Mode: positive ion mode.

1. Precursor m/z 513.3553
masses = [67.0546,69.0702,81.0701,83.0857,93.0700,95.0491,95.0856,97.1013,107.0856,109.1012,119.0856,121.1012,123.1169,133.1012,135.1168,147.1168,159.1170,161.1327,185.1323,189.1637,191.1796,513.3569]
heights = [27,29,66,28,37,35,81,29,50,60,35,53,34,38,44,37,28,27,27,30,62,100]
C32H48O5, [M+H]+: AKBA or an isomer (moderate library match). CC(=O)OC1CCC2(C)C(CCC3(C)C2C(=O)C=C2C4C(C)C(C)CCC4(C)CCC23C)C1(C)C(=O)O. Compound class: Lipids and lipid-like molecules / Prenol lipids. RT = 334 s.
Fragment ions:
- m/z 67.0546 C5H7+
- m/z 69.0702 C5H9+
- m/z 81.0701 C6H9+
- m/z 83.0857 C6H11+
- m/z 93.0700 C7H9+
- m/z 95.0491 C6H7O+
- m/z 95.0856 C7H11+
- m/z 107.0856 C8H11+
- m/z 109.1012 C8H13+
- m/z 119.0856 C9H11+
- m/z 123.1169 C9H15+
- m/z 135.1168 C10H15+
- m/z 147.1168 C11H15+
- m/z 159.1170 C12H15+
- m/z 161.1327 C12H17+
- m/z 191.1796 C14H23+
- m/z 513.3569 C32H49O5+ precursor

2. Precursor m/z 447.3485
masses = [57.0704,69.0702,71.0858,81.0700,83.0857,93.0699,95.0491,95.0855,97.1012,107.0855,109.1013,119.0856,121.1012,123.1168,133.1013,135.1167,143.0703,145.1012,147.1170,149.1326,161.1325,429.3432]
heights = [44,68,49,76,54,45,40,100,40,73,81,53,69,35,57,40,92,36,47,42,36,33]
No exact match. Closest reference: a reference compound, CC(C(O)C=CC(C)(C)O)C1CCC2(C)C3C(=O)C=C4C(CCC(O)C4(C)C)C3(C)CCC12C ([M+H]+ 473.3625), shifted by -26.0157 (-C2H2). That gives C28H46O4 ([M+H]+). The formula is firmer than the structure. RT = 323 s.
Fragment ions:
- m/z 69.0702 C5H9+
- m/z 81.0700 C6H9+
- m/z 83.0857 C6H11+
- m/z 93.0699 C7H9+
- m/z 95.0491 C6H7O+
- m/z 95.0855 C7H11+
- m/z 97.1012 C7H13+
- m/z 107.0855 C8H11+
- m/z 109.1013 C8H13+
- m/z 119.0856 C9H11+
- m/z 123.1168 C9H15+
- m/z 135.1167 C10H15+
- m/z 145.1012 C11H13+
- m/z 147.1170 C11H15+
- m/z 149.1326 C11H17+
- m/z 161.1325 C12H17+

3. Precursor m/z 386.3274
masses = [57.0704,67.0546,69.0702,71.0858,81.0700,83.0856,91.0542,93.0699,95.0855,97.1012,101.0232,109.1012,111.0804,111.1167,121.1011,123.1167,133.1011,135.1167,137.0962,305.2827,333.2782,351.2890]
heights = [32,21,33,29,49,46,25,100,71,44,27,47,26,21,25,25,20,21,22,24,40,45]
The ion is C22H44NO4+. Estimated probability 1.00. RT = 336 s.
Fragment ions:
- m/z 57.0704 C4H9+
- m/z 67.0546 C5H7+
- m/z 69.0702 C5H9+
- m/z 71.0858 C5H11+
- m/z 81.0700 C6H9+
- m/z 83.0856 C6H11+
- m/z 91.0542 C7H7+
- m/z 93.0699 C7H9+
- m/z 95.0855 C7H11+
- m/z 97.1012 C7H13+
- m/z 101.0232 C4H5O3+
- m/z 109.1012 C8H13+
- m/z 111.0804 C7H11O+
- m/z 111.1167 C8H15+
- m/z 123.1167 C9H15+
- m/z 135.1167 C10H15+
- m/z 137.0962 C9H13O+
- m/z 305.2827 C21H37O+
- m/z 333.2782 C22H37O2+
- m/z 351.2890 C22H39O3+

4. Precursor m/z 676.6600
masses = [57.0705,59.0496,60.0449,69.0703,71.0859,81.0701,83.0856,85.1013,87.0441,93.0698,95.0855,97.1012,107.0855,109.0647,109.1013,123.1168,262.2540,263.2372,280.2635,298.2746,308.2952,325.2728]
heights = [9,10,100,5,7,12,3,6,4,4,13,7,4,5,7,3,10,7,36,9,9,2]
The ion is C44H86NO3+. Estimated probability 0.90. RT = 384 s.
Fragment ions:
- m/z 57.0705 C4H9+
- m/z 59.0496 C3H7O+
- m/z 60.0449 C2H6NO+
- m/z 69.0703 C5H9+
- m/z 71.0859 C5H11+
- m/z 81.0701 C6H9+
- m/z 85.1013 C6H13+
- m/z 87.0441 C4H7O2+
- m/z 93.0698 C7H9+
- m/z 95.0855 C7H11+
- m/z 97.1012 C7H13+
- m/z 107.0855 C8H11+
- m/z 109.0647 C7H9O+
- m/z 109.1013 C8H13+
- m/z 262.2540 C18H32N+
- m/z 263.2372 C18H31O+
- m/z 280.2635 C18H34NO+
- m/z 298.2746 C18H36NO2+
- m/z 308.2952 C20H38NO+

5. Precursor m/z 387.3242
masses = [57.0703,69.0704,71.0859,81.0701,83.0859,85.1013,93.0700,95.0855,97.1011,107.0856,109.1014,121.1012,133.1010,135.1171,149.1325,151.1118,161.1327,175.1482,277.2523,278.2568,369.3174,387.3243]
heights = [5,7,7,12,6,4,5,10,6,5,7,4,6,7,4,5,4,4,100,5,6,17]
Level 4: C26H43O2+. RT = 352 s.
Fragment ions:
- m/z 57.0703 C4H9+
- m/z 69.0704 C5H9+
- m/z 71.0859 C5H11+
- m/z 81.0701 C6H9+
- m/z 83.0859 C6H11+
- m/z 93.0700 C7H9+
- m/z 95.0855 C7H11+
- m/z 97.1011 C7H13+
- m/z 107.0856 C8H11+
- m/z 109.1014 C8H13+
- m/z 135.1171 C10H15+
- m/z 149.1325 C11H17+
- m/z 151.1118 C10H15O+
- m/z 161.1327 C12H17+
- m/z 277.2523 C19H33O+
- m/z 387.3243 C26H43O2+ precursor

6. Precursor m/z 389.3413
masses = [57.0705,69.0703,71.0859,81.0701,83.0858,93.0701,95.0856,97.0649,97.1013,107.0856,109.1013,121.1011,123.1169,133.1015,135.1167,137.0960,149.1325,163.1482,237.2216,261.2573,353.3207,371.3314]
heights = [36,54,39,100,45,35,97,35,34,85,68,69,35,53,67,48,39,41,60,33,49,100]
The ion is C26H45O2+. Estimated probability 0.99. RT = 354 s.
Fragment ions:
- m/z 57.0705 C4H9+
- m/z 69.0703 C5H9+
- m/z 71.0859 C5H11+
- m/z 81.0701 C6H9+
- m/z 83.0858 C6H11+
- m/z 93.0701 C7H9+
- m/z 95.0856 C7H11+
- m/z 97.0649 C6H9O+
- m/z 97.1013 C7H13+
- m/z 107.0856 C8H11+
- m/z 109.1013 C8H13+
- m/z 123.1169 C9H15+
- m/z 135.1167 C10H15+
- m/z 137.0960 C9H13O+
- m/z 149.1325 C11H17+
- m/z 163.1482 C12H19+
- m/z 237.2216 C16H29O+
- m/z 261.2573 C19H33+
- m/z 353.3207 C26H41+
- m/z 371.3314 C26H43O+

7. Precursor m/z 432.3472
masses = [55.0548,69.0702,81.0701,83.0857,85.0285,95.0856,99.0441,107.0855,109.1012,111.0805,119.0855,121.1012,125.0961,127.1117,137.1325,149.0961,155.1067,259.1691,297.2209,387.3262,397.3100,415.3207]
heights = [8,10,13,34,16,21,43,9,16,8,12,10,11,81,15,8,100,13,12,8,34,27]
Best ion formula, uncertain: C27H46NO3+. This ion alone may not settle the call. Estimated probability 0.65. RT = 338 s.
Fragment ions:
- m/z 55.0548 C4H7+
- m/z 69.0702 C5H9+
- m/z 81.0701 C6H9+
- m/z 83.0857 C6H11+
- m/z 85.0285 C4H5O2+
- m/z 95.0856 C7H11+
- m/z 99.0441 C5H7O2+
- m/z 107.0855 C8H11+
- m/z 109.1012 C8H13+
- m/z 111.0805 C7H11O+
- m/z 119.0855 C9H11+
- m/z 127.1117 C8H15O+
- m/z 137.1325 C10H17+
- m/z 149.0961 C10H13O+
- m/z 155.1067 C9H15O2+
- m/z 259.1691 C17H23O2+
- m/z 387.3262 C26H43O2+
- m/z 397.3100 C27H41O2+
- m/z 415.3207 C27H43O3+

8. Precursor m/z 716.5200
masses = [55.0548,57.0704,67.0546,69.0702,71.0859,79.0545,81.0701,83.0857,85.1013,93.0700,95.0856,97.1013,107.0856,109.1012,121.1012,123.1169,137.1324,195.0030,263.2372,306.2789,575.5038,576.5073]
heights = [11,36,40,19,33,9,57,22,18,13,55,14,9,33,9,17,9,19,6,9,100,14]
Level 3: PE 34:2 | C39H74NO8P | [M+H]+. Sum composition; the individual chains are not resolved. RT = 460 s.
Fragment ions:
- m/z 55.0548 C4H7+
- m/z 57.0704 C4H9+
- m/z 67.0546 C5H7+
- m/z 69.0702 C5H9+
- m/z 71.0859 C5H11+
- m/z 79.0545 C6H7+
- m/z 81.0701 C6H9+
- m/z 83.0857 C6H11+
- m/z 85.1013 C6H13+
- m/z 93.0700 C7H9+
- m/z 95.0856 C7H11+
- m/z 97.1013 C7H13+
- m/z 107.0856 C8H11+
- m/z 109.1012 C8H13+
- m/z 123.1169 C9H15+
- m/z 137.1324 C10H17+
- m/z 263.2372 C18H31O+
- m/z 306.2789 C20H36NO+
- m/z 575.5038 C37H67O4+

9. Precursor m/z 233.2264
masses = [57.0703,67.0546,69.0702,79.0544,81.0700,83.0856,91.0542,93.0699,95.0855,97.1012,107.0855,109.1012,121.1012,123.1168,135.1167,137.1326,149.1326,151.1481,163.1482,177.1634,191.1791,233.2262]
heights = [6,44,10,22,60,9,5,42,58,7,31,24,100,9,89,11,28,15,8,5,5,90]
The ion is C17H29+. Estimated probability 1.00. RT = 326 s.
Fragment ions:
- m/z 57.0703 C4H9+
- m/z 67.0546 C5H7+
- m/z 69.0702 C5H9+
- m/z 79.0544 C6H7+
- m/z 81.0700 C6H9+
- m/z 83.0856 C6H11+
- m/z 91.0542 C7H7+
- m/z 93.0699 C7H9+
- m/z 95.0855 C7H11+
- m/z 97.1012 C7H13+
- m/z 107.0855 C8H11+
- m/z 109.1012 C8H13+
- m/z 123.1168 C9H15+
- m/z 135.1167 C10H15+
- m/z 137.1326 C10H17+
- m/z 149.1326 C11H17+
- m/z 151.1481 C11H19+
- m/z 163.1482 C12H19+
- m/z 177.1634 C13H21+
- m/z 191.1791 C14H23+
- m/z 233.2262 C17H29+ precursor

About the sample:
Source: Homo sapiens
Instrument: Q Exactive
Preparation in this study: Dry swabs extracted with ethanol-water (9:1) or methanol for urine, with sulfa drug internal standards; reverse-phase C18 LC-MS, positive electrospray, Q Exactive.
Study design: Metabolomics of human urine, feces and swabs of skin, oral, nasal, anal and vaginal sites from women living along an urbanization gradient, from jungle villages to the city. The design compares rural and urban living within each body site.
Sample: extract: ethanol-water (9:1); material: anal region; method: C18 positive ESI, Q Exactive; clinical group: healthy
Dataset: Amerindians UrbanizationGradient
